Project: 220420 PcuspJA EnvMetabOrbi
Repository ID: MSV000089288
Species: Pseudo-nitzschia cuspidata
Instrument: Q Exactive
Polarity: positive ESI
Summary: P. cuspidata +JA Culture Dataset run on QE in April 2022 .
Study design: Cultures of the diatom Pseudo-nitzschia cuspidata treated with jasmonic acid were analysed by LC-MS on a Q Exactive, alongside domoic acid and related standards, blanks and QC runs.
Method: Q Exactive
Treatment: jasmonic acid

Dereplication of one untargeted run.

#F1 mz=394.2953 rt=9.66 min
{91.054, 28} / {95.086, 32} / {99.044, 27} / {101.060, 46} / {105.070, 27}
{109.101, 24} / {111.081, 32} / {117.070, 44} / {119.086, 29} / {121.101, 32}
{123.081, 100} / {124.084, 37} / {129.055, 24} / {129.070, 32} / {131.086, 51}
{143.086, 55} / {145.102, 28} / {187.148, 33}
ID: Fragment formulas: 187.148 C14H19+, 143.086 C11H11+, 131.086 C10H11+, 117.070 C9H9+, 111.081 C7H11O+, 101.060 C5H9O2+. Ion formula C23H40NO4+; adduct and structure open.

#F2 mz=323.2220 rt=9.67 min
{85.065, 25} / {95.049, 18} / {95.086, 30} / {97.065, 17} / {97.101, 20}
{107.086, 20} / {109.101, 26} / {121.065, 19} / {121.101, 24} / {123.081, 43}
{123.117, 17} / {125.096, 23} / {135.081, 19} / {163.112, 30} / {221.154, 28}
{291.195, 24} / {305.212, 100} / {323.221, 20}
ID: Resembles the [M+H-2H2O]+ spectrum of FA 18:2;O3 (m/z 293.2111); the precursor differs by +CH2O. That gives C19H31O4+. Treat the relationship as a lead only.

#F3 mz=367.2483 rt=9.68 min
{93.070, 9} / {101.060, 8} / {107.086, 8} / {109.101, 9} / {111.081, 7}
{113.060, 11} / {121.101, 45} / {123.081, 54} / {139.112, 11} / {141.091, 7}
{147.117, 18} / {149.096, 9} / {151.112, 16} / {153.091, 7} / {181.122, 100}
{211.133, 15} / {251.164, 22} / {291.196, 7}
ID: Fragment formulas: 251.164 C15H23O3+, 181.122 C11H17O2+, 151.112 C10H15O+, 147.117 C11H15+. Ion formula C21H35O5+; adduct and structure open.

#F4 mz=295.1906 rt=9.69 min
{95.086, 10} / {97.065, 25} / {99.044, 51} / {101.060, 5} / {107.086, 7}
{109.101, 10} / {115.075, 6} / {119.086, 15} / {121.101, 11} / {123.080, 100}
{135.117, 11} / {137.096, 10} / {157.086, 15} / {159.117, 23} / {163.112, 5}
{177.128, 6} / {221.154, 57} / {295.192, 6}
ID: Fragment formulas: 221.154 C14H21O2+, 99.044 C5H7O2+, 97.065 C6H9O+. Ion formula C17H27O4+; adduct and structure open.

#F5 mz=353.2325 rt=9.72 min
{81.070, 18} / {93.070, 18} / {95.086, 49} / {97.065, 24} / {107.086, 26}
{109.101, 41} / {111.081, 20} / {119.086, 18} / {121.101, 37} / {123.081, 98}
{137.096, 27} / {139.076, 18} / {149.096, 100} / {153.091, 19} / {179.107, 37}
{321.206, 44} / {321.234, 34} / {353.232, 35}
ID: Ion formula C20H33O5+; adduct and structure open.

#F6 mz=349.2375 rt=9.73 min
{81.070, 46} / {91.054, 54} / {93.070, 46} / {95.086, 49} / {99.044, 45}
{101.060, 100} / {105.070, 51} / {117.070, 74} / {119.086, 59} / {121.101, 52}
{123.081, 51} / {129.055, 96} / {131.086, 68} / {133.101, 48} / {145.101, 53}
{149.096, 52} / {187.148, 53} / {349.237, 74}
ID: Ion formula C21H33O4+; adduct and structure open.

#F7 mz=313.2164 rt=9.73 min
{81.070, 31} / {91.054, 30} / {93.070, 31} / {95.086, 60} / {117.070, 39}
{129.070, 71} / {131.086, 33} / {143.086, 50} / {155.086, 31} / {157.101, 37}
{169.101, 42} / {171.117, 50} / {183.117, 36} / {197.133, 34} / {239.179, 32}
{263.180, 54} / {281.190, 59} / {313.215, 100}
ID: Ion formula C21H29O2+; adduct and structure open.

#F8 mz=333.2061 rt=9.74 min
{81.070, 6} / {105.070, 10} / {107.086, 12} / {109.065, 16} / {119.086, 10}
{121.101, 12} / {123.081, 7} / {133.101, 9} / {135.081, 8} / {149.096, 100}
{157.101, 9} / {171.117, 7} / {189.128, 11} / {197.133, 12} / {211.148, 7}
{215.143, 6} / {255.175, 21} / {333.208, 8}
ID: Ion formula C20H29O4+; adduct and structure open.

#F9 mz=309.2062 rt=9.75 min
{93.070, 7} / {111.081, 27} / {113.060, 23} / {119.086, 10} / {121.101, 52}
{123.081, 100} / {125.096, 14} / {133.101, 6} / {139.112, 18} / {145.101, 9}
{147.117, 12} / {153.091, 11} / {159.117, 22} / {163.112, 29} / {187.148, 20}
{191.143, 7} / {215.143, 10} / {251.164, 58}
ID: Fragment formulas: 251.164 C15H23O3+, 163.112 C11H15O+. Ion formula C18H29O4+; adduct and structure open.

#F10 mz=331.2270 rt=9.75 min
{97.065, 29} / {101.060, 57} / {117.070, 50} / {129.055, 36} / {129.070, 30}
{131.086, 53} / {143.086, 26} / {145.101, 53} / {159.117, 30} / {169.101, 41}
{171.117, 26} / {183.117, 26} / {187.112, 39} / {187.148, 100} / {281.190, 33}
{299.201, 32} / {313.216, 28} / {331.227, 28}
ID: Ion formula C21H31O3+; adduct and structure open.

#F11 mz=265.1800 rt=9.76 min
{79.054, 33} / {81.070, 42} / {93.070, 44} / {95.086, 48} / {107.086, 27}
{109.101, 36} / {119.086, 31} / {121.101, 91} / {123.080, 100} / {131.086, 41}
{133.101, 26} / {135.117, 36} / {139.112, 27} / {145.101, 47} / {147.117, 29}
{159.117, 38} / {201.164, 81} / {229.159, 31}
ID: Fragments: 201.164 C15H21+, 145.101 C11H13+, 95.086 C7H11+, 93.070 C7H9+. Ion formula C16H25O3+; adduct and structure open.

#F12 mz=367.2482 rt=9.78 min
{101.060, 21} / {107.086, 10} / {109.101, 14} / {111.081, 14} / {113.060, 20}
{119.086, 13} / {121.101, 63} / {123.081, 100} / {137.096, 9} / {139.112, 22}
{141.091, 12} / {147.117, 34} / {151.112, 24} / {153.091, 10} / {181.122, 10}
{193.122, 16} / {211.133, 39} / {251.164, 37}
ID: Assigned ions: 251.164 C15H23O3+, 211.133 C12H19O3+, 151.112 C10H15O+, 147.117 C11H15+. Ion formula C21H35O5+; adduct and structure open.

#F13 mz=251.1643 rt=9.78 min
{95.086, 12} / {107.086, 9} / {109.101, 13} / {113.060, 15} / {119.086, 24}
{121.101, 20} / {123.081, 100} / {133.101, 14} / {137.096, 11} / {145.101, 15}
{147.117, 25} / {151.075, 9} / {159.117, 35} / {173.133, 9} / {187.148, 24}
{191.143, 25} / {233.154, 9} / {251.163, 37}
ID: Ion formula C15H23O3+; adduct and structure open. Possibly an in-source product of F9.

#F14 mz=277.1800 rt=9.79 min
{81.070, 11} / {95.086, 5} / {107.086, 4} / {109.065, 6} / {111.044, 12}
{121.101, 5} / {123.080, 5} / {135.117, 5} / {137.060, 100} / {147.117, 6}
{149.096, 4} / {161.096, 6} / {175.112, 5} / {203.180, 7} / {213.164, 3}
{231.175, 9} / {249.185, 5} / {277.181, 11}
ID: Ion formula C17H25O3+; adduct and structure open.

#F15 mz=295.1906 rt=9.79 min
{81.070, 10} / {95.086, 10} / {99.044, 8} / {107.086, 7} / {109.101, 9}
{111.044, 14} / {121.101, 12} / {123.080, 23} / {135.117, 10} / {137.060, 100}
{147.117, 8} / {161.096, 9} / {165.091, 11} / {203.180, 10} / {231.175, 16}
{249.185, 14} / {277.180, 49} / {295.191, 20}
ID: Ion formula C17H27O4+; adduct and structure open.

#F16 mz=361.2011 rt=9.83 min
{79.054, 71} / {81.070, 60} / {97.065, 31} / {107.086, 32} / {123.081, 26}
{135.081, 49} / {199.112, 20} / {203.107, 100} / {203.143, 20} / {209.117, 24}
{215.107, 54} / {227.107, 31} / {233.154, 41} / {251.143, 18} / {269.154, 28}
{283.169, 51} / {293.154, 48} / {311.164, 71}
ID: Ion formula C21H29O5+; adduct and structure open.

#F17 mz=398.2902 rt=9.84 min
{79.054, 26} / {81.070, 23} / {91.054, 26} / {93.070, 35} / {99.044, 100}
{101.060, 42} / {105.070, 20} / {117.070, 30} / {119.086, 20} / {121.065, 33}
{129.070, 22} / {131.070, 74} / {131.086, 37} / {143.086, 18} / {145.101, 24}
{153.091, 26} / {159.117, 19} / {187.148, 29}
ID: Peaks explained: 131.086 C10H11+, 131.070 C6H11O3+, 101.060 C5H9O2+, 99.044 C5H7O2+. Ion formula C22H40NO5+; adduct and structure open.

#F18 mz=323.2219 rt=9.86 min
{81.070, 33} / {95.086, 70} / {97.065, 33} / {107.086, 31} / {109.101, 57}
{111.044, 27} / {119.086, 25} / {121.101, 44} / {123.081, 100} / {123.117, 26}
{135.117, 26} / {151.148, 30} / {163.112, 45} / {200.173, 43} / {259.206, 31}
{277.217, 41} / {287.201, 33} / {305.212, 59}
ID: Ion formula C19H31O4+; adduct and structure open.

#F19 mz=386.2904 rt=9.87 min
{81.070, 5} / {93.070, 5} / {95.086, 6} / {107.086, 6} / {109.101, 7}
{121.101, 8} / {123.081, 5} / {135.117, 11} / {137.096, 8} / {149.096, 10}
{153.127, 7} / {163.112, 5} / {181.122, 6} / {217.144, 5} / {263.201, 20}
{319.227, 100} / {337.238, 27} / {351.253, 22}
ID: C21H40NO5+; most likely C21H36O5 as [M+NH4]+. No structure assigned.

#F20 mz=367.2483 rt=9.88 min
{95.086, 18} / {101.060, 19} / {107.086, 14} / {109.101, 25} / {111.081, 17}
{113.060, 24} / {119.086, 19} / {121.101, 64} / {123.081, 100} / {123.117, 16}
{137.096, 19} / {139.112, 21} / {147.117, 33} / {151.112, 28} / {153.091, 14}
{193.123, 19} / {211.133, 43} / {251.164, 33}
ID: Fragments: 251.164 C15H23O3+, 211.133 C12H19O3+, 151.112 C10H15O+, 147.117 C11H15+, 113.060 C6H9O2+, 109.101 C8H13+. Ion formula C21H35O5+; adduct and structure open.

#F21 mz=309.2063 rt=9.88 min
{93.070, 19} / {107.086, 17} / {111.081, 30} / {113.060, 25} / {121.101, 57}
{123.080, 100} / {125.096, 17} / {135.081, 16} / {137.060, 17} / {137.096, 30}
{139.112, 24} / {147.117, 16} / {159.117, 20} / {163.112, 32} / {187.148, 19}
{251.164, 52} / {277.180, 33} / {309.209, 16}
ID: Peaks explained: 277.180 C17H25O3+, 251.164 C15H23O3+. Ion formula C18H29O4+; adduct and structure open.

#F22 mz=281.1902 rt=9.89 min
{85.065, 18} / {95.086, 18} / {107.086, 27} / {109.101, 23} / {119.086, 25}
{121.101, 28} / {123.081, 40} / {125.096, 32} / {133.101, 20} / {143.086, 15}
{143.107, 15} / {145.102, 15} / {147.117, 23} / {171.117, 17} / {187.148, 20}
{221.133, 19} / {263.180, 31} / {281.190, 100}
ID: Main product ions: 263.180 C20H23+, 125.096 C8H13O+. Ion formula C20H25O+; adduct and structure open.

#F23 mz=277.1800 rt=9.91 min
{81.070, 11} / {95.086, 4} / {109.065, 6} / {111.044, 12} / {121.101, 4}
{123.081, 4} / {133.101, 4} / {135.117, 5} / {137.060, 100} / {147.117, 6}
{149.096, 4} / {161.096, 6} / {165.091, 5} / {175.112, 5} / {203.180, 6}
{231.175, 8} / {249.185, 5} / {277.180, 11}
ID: Fragments: 137.060 C8H9O2+, 111.044 C6H7O2+. Ion formula C17H25O3+; adduct and structure open. Co-elutes with F21, which gives this ion as a fragment: possibly formed in the source.

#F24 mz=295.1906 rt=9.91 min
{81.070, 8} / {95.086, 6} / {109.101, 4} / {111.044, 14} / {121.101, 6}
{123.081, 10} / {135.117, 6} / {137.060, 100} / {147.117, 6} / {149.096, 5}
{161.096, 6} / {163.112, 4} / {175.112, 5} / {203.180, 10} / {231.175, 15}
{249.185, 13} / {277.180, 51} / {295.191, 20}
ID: Ion formula C17H27O4+; adduct and structure open.

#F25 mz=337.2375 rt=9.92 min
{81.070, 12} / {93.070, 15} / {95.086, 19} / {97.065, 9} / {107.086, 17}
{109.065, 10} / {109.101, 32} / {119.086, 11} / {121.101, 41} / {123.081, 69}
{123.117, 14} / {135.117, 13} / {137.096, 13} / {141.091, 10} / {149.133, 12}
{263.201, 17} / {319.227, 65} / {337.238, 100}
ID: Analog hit: FA 18:2;O3 | [M+H-2H2O]+ | delta +44.0262 | +C2H4O. Ion formula C20H33O4+. The formula is firmer than the structure. Possibly an in-source product of F19.

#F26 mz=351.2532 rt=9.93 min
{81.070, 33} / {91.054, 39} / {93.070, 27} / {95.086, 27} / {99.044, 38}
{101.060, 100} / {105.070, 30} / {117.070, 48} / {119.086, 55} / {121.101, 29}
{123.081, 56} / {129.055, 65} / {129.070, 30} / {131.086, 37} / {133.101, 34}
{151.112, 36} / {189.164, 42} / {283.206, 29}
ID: Ion formula C21H35O4+; adduct and structure open.

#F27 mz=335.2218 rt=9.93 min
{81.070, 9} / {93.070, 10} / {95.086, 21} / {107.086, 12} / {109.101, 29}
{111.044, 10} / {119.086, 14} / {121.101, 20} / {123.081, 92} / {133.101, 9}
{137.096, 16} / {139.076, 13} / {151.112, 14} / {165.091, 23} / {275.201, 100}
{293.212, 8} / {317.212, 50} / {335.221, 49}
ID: Fragments: 317.212 C20H29O3+, 275.201 C18H27O2+, 165.091 C10H13O2+, 109.101 C8H13+. Ion formula C20H31O4+; adduct and structure open.

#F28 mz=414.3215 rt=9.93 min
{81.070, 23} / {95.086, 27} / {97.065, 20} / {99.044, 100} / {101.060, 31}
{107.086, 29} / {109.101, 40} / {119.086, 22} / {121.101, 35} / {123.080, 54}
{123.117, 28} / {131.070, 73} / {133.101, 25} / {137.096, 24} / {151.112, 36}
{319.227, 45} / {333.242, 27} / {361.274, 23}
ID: Ion formula C23H44NO5+; adduct and structure open.

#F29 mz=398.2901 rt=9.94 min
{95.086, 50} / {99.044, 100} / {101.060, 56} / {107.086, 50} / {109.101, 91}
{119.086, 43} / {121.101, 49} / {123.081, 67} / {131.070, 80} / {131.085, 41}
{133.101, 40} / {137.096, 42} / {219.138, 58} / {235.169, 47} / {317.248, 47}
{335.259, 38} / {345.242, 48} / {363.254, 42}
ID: Assigned ions: 131.070 C6H11O3+, 109.101 C8H13+, 107.086 C8H11+, 101.060 C5H9O2+, 99.044 C5H7O2+, 95.086 C7H11+. C22H40NO5+; most likely C22H36O5 as [M+NH4]+. No structure assigned.
